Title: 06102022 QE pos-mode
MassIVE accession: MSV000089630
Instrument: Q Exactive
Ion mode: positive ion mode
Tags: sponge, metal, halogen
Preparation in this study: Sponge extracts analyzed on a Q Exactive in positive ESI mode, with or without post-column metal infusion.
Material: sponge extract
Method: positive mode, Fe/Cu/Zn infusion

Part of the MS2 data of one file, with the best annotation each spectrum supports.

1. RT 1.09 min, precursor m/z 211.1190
Ion at 211.119, int. 1575 C9H15N4O2+ (precursor)
Ion at 194.093, int. 149
Ion at 187.971, int. 106
Ion at 179.093, int. 1649 C8H11N4O+ loss of CH4O
Ion at 169.961, int. 160
Ion at 169.097, int. 530 C8H13N2O2+ loss of CH2N2
Ion at 149.060, int. 101
Ion at 142.970, int. 218
Ion at 137.071, int. 309
Ion at 136.087, int. 10000 C7H10N3+ loss of C2H5NO2
Ion at 125.971, int. 386
Ion at 124.087, int. 1477 C6H10N3+ loss of C3H5NO2
Ion at 119.061, int. 243
Ion at 110.071, int. 2339 C5H8N3+
Ion at 94.065, int. 1196 C6H8N+
Result: Ion formula C9H15N4O2+; adduct and structure open. Estimated probability 0.99.

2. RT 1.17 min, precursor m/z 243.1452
Ion at 243.145, int. 321 C10H19N4O3+ (precursor)
Ion at 211.119, int. 5679 C9H15N4O2+ loss of CH4O
Ion at 179.093, int. 364
Ion at 169.097, int. 457 C8H13N2O2+ loss of C2H6N2O
Ion at 137.071, int. 149
Ion at 136.087, int. 10000 C7H10N3+
Ion at 124.087, int. 1096 C6H10N3+
Ion at 110.071, int. 1709 C5H8N3+
Ion at 94.065, int. 573 C6H8N+
Result: Ion C10H19N4O3+, likely [M+H]+ of C10H18N4O3; structure open. Estimated probability 0.94.

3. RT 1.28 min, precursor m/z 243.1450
Ion at 243.146, int. 363 C10H19N4O3+ (precursor)
Ion at 219.865, int. 170
Ion at 211.119, int. 6025 C9H15N4O2+ loss of CH4O
Ion at 194.093, int. 132
Ion at 179.093, int. 485 C8H11N4O+ loss of C2H8O2
Ion at 169.097, int. 436 C8H13N2O2+ loss of C2H6N2O
Ion at 144.982, int. 120
Ion at 137.071, int. 176
Ion at 136.087, int. 10000 C7H10N3+
Ion at 135.076, int. 154
Ion at 134.072, int. 355
Ion at 124.087, int. 1137 C6H10N3+
Ion at 121.966, int. 210
Ion at 121.958, int. 235
Ion at 110.071, int. 1702 C5H8N3+
Ion at 94.065, int. 539 C6H8N+
Ion at 84.960, int. 283
Result: Ion C10H19N4O3+, likely [M+H]+ of C10H18N4O3; structure open. Estimated probability 0.94.

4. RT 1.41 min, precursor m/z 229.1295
Ion at 229.130, int. 1171 C9H17N4O3+ (precursor)
Ion at 197.104, int. 10000 C8H13N4O2+ loss of CH4O
Ion at 183.088, int. 778 C7H11N4O2+ loss of C2H6O
Ion at 180.077, int. 325
Ion at 170.081, int. 174
Ion at 168.077, int. 392
Ion at 155.082, int. 1802 C7H11N2O2+ loss of C2H6N2O
Ion at 137.083, int. 3257 C6H9N4+ loss of C3H8O3
Ion at 130.087, int. 143
Ion at 123.055, int. 307
Ion at 122.071, int. 626 C6H8N3+
Ion at 112.076, int. 187
Ion at 110.071, int. 151
Result: Ion C9H17N4O3+, likely [M+H]+ of C9H16N4O3; structure open. Estimated probability 0.95.

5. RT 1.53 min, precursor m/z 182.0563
Ion at 165.030, int. 10000 C7H5N2O3+ loss of NH3
Ion at 163.969, int. 242
Ion at 158.939, int. 270
Ion at 157.935, int. 424
Ion at 146.981, int. 117
Ion at 144.983, int. 108
Ion at 140.928, int. 470
Ion at 139.924, int. 644
Ion at 139.051, int. 103
Ion at 123.964, int. 209
Ion at 122.024, int. 7866 C6H4NO2+ loss of CH4N2O
Ion at 121.966, int. 190
Ion at 121.040, int. 2168 C6H5N2O+ loss of CH3NO2
Ion at 119.979, int. 229
Ion at 112.967, int. 193
Ion at 98.897, int. 182
Ion at 96.044, int. 811 C5H6NO+ loss of C2H2N2O2
Ion at 94.029, int. 1787 C5H4NO+ loss of C2H4N2O2
Result: Ion formula C7H8N3O3+; adduct and structure open. Estimated probability 0.99.

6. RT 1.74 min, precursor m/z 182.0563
Ion at 165.030, int. 10000 C7H5N2O3+ loss of NH3
Ion at 163.969, int. 335
Ion at 158.939, int. 302
Ion at 157.935, int. 431
Ion at 146.981, int. 119
Ion at 140.928, int. 670
Ion at 139.924, int. 797
Ion at 139.051, int. 153
Ion at 137.035, int. 106
Ion at 123.965, int. 271
Ion at 122.024, int. 7769 C6H4NO2+ loss of CH4N2O
Ion at 121.966, int. 201
Ion at 121.040, int. 2500 C6H5N2O+ loss of CH3NO2
Ion at 119.979, int. 329
Ion at 112.967, int. 240
Ion at 98.897, int. 270
Ion at 96.045, int. 881 C5H6NO+ loss of C2H2N2O2
Ion at 94.029, int. 1780 C5H4NO+ loss of C2H4N2O2
Result: Ion formula C7H8N3O3+; adduct and structure open. Estimated probability 0.99.

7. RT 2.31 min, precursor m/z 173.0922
Ion at 141.066, int. 667 C6H9N2O2+ loss of CH4O
Ion at 130.087, int. 1317 C6H12NO2+ loss of HNCO
Ion at 98.060, int. 10000 C5H8NO+ loss of C2H5NO2
Ion at 88.039, int. 5479 C3H6NO2+ loss of C4H7NO
Ion at 76.039, int. 121
Result: Ion formula C7H13N2O3+; adduct and structure open. May be an in-source fragment. Estimated probability 1.00.

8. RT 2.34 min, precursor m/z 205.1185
Ion at 173.092, int. 4514 C7H13N2O3+ loss of CH4O
Ion at 163.968, int. 122
Ion at 159.076, int. 920 C6H11N2O3+ loss of C2H6O
Ion at 141.066, int. 5771 C6H9N2O2+ loss of C2H8O2
Ion at 130.087, int. 2339 C6H12NO2+ loss of C2H5NO2
Ion at 98.060, int. 10000 C5H8NO+
Ion at 88.039, int. 2563 C3H6NO2+
Result: Ion formula C8H17N2O4+; adduct and structure open. Estimated probability 1.00.

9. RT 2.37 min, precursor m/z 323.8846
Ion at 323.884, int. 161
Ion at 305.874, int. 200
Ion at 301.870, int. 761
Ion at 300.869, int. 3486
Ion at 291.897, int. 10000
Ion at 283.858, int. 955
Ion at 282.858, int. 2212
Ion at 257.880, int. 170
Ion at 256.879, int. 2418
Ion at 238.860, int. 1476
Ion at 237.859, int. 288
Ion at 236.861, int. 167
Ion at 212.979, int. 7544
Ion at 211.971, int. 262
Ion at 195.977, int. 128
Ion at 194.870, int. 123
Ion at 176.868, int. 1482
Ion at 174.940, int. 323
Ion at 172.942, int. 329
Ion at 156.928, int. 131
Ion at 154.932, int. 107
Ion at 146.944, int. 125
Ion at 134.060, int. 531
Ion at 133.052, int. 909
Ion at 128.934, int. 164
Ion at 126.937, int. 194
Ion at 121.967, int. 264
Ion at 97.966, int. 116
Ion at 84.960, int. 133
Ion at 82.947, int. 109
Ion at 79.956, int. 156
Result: Unknown.

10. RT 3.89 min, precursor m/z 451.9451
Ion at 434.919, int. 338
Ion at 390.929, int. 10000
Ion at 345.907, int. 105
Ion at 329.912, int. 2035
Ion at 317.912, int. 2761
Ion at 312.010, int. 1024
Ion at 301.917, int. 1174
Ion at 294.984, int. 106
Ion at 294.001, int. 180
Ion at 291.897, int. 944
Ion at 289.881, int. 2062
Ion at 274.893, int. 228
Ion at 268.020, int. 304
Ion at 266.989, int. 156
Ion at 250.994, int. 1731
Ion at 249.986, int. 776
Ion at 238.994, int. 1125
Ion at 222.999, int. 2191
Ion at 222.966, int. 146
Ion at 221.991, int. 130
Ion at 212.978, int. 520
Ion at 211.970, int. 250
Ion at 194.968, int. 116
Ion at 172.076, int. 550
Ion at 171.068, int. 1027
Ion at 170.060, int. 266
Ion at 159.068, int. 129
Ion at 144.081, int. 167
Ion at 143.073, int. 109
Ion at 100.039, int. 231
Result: Unassigned.

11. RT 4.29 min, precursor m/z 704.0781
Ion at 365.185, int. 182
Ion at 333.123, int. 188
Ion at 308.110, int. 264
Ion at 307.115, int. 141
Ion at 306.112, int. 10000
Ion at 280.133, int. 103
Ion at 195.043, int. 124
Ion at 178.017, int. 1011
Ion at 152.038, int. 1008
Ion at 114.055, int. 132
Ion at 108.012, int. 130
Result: Not annotated.

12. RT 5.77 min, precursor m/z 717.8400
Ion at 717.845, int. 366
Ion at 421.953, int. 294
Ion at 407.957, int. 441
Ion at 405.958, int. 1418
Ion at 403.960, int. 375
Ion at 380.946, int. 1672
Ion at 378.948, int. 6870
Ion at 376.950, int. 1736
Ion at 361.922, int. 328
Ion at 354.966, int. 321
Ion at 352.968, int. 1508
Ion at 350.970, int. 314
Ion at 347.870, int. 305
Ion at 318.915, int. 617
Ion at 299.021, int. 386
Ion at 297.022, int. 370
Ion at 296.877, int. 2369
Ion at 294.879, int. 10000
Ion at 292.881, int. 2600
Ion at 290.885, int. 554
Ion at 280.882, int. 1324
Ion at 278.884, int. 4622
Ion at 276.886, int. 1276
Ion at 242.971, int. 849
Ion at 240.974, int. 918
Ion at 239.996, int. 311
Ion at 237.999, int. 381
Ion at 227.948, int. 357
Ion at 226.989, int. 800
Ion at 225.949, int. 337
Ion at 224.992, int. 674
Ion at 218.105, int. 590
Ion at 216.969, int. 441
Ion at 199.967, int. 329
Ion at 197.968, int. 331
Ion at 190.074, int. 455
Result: Unassigned.
